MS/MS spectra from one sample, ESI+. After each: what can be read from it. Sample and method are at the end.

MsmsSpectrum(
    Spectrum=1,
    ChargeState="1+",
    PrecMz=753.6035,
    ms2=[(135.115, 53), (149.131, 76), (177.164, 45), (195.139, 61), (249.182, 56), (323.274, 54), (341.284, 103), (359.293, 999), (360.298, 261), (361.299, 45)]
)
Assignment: Ion formula C48H81O6+; adduct and structure open. Likely class: Steroids and steroid derivatives. Confidence 1.00. RT 7.8 min.
Peak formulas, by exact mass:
  m/z 359.293 C24H39O2+
  m/z 341.284 C24H37O+
  m/z 323.274 C24H35+
  m/z 177.164 C13H21+
  m/z 149.131 C11H17+

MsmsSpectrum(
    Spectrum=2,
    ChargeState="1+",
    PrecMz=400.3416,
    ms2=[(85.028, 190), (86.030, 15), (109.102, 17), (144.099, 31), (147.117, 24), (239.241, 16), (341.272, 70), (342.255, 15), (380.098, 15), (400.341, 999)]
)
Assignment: Ion formula C23H46NO4+; adduct and structure open. Likely class: Fatty Acyls. Confidence 1.00. RT 7.7 min.
Peak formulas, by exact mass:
  m/z 400.341 precursor
  m/z 109.102 C8H13+
  m/z 85.028 C4H5O2+

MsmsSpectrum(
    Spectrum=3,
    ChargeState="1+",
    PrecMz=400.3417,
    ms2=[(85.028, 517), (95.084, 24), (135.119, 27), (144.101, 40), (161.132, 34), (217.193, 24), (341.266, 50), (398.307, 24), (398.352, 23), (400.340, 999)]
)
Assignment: Level 3: CAR 16:0 | C23H45NO4 | [M+H]+. RT 7.7 min.
Peak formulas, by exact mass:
  m/z 400.340 precursor
  m/z 341.266 C20H37O4+
  m/z 161.132 C12H17+
  m/z 144.101 C7H14NO2+
  m/z 95.084 C7H11+
  m/z 85.028 C4H5O2+

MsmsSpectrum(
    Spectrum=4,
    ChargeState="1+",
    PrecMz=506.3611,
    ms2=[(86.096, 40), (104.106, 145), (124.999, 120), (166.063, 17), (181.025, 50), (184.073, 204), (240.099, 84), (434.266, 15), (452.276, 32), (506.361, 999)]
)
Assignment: [M+H]+ of LPC O-18:2, C26H52NO6P. Confidence 0.93. RT 7.8 min.
Peak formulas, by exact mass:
  m/z 506.361 precursor
  m/z 434.266 C21H41NO6P+
  m/z 240.099 C8H19NO5P+
  m/z 184.073 C5H15NO4P+
  m/z 181.025 C5H10O5P+
  m/z 166.063 C5H13NO3P+
  m/z 124.999 C2H6O4P+
  m/z 104.106 C5H14NO+
  m/z 86.096 C5H12N+

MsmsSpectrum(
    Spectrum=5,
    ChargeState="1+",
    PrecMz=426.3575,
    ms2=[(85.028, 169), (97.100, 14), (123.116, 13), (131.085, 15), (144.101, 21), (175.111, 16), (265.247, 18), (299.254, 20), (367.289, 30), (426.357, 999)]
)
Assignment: Ion formula C25H48NO4+; adduct and structure open. Likely class: Fatty Acyls. Confidence 0.99. RT 7.9 min.
Peak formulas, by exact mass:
  m/z 426.357 precursor
  m/z 175.111 C12H15O+
  m/z 144.101 C7H14NO2+
  m/z 131.085 C10H11+
  m/z 123.116 C9H15+
  m/z 97.100 C7H13+
  m/z 85.028 C4H5O2+

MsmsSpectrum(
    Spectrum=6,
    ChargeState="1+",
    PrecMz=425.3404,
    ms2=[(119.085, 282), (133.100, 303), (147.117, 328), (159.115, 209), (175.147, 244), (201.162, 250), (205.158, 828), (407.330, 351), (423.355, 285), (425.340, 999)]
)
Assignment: Ion formula C29H45O2+; adduct and structure open. Likely class: Prenol lipids. Confidence 1.00. RT 7.8 min.
Peak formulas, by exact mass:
  m/z 425.340 precursor
  m/z 407.330 C29H43O+
  m/z 205.158 C14H21O+
  m/z 201.162 C15H21+
  m/z 175.147 C13H19+
  m/z 159.115 C12H15+
  m/z 147.117 C11H15+
  m/z 133.100 C10H13+
  m/z 119.085 C9H11+

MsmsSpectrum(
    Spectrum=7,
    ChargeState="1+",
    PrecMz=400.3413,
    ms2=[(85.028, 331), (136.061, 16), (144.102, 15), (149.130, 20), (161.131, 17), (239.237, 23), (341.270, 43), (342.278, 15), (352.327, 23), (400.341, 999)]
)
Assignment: [M+H]+ of CAR 16:0, C23H45NO4 (rule-based lipid annotation). RT 7.7 min.
Peak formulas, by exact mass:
  m/z 400.341 precursor
  m/z 85.028 C4H5O2+

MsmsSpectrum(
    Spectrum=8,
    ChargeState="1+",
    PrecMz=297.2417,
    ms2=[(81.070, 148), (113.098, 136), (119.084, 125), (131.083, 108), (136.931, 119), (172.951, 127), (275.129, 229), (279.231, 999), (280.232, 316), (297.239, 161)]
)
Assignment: Ion formula C18H33O3+; adduct and structure open. Confidence 1.00. RT 7.9 min.
Peak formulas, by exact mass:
  m/z 297.239 precursor
  m/z 279.231 C18H31O2+
  m/z 119.084 C9H11+
  m/z 81.070 C6H9+

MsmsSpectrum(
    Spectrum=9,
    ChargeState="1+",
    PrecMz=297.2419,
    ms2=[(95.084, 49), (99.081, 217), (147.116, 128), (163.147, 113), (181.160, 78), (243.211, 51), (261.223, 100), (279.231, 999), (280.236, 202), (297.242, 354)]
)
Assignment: Ion C18H33O3+, likely [M+H]+ of C18H32O3; structure open. Likely class: Fatty Acyls. Confidence 0.95. RT 7.9 min.
Peak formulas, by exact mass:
  m/z 297.242 precursor
  m/z 279.231 C18H31O2+
  m/z 243.211 C18H27+
  m/z 163.147 C12H19+
  m/z 147.116 C11H15+
  m/z 99.081 C6H11O+

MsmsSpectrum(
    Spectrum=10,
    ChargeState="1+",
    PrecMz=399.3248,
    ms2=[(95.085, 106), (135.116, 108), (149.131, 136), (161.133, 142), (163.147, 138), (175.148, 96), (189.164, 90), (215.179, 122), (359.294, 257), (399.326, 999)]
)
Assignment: Ion formula C27H43O2+; adduct and structure open. Likely class: Steroids and steroid derivatives. Confidence 1.00. RT 7.8 min.
Peak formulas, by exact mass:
  m/z 399.326 precursor
  m/z 359.294 C24H39O2+
  m/z 215.179 C16H23+
  m/z 189.164 C14H21+
  m/z 175.148 C13H19+
  m/z 163.147 C12H19+
  m/z 161.133 C12H17+
  m/z 135.116 C10H15+
  m/z 95.085 C7H11+

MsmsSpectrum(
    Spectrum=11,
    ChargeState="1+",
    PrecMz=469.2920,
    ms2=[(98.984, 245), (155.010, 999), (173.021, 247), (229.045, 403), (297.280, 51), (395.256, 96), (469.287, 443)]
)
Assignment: [M+H]+ of LPG O-16:1, C22H45O8P. Confidence 0.90. RT 7.9 min.
Peak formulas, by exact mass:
  m/z 469.287 precursor
  m/z 395.256 C19H40O6P+
  m/z 229.045 C6H14O7P+
  m/z 173.021 C3H10O6P+
  m/z 155.010 C3H8O5P+
  m/z 98.984 H4O4P+

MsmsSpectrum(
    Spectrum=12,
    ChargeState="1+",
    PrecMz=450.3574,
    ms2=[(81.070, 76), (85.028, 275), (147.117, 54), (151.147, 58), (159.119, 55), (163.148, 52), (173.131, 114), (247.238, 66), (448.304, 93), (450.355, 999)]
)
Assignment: Lipid: CAR 20:3 (C27H47NO4, [M+H]+). The chain is known only by its carbons and double bonds. RT 7.7 min.
Peak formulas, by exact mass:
  m/z 450.355 precursor
  m/z 163.148 C12H19+
  m/z 151.147 C11H19+
  m/z 147.117 C11H15+
  m/z 85.028 C4H5O2+
  m/z 81.070 C6H9+

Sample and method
Organism: Mus musculus
Mass spectrometer: Bruker impact HD (Q-TOF)
Study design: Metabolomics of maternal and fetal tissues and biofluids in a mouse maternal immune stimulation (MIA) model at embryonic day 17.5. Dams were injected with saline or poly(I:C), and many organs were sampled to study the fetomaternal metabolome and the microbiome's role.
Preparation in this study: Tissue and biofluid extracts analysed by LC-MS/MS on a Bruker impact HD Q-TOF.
Time: embryonic day 17.5
Treatment: saline (vehicle control)
Material: feces
Title: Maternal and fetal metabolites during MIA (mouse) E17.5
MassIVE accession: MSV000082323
